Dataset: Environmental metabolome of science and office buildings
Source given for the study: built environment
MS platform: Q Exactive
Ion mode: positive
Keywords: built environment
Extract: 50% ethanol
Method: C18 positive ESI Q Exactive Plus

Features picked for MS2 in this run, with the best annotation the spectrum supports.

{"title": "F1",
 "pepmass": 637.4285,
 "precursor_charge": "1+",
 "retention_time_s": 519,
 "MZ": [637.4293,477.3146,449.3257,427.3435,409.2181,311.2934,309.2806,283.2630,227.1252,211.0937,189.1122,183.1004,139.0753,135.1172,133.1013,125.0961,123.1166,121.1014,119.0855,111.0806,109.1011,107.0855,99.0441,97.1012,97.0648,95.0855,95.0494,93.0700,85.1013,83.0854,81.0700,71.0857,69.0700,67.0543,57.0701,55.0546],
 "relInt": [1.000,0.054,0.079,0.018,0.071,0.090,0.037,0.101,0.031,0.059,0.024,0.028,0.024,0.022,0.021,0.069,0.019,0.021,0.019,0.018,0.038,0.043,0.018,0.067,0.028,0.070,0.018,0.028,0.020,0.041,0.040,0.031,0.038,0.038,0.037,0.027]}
Ion C34H62NaO9+, likely [M+Na]+ of C34H62O9; structure open. Class: Fatty Acyls. Estimated probability 0.93.

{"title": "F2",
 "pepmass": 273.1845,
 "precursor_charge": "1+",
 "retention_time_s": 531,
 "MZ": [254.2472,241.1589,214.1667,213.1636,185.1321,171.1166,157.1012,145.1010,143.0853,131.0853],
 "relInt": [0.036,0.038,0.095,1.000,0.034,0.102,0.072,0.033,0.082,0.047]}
Ion formula C18H25O2+; adduct and structure open. Estimated probability 0.99.

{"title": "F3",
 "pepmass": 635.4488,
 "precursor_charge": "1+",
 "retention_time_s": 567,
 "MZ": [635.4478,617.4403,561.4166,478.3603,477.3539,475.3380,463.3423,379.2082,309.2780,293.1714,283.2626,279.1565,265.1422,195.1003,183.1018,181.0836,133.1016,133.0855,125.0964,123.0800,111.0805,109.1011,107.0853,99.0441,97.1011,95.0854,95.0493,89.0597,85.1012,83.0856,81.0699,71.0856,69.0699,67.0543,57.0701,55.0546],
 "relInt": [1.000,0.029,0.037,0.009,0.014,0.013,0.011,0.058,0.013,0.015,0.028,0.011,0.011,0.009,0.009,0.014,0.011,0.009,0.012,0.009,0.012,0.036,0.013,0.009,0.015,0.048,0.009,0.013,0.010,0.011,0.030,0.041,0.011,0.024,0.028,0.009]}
Ion C35H64NaO8+, likely [M+Na]+ of C35H64O8; structure open. Estimated probability 0.91.

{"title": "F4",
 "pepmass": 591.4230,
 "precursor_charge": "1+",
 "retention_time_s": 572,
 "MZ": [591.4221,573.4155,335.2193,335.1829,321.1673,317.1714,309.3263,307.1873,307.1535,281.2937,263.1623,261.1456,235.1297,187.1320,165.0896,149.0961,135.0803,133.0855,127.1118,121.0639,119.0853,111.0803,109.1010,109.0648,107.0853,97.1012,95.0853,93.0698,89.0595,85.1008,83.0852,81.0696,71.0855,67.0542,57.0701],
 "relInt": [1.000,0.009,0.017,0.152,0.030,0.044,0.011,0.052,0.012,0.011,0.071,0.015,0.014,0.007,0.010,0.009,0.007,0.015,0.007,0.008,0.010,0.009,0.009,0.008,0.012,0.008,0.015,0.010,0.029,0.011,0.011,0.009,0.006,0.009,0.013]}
Ion formula C33H60NaO7+; adduct and structure open. Another ion of the same compound would help confirm this. Estimated probability 0.95.

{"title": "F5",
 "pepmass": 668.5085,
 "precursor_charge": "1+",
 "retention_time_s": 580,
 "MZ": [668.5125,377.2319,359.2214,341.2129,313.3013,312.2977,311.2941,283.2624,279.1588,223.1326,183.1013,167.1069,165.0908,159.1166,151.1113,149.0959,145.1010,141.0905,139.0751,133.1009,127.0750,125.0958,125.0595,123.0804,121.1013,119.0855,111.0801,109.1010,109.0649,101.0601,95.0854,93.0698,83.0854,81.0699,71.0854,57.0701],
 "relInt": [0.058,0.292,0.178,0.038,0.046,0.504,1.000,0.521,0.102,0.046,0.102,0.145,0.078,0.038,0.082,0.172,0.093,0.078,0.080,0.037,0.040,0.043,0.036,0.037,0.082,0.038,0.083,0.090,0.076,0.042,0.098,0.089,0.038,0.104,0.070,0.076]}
Ion C38H70NO8+, likely [M+NH4]+ of C38H66O8; structure open. Estimated probability 0.92.
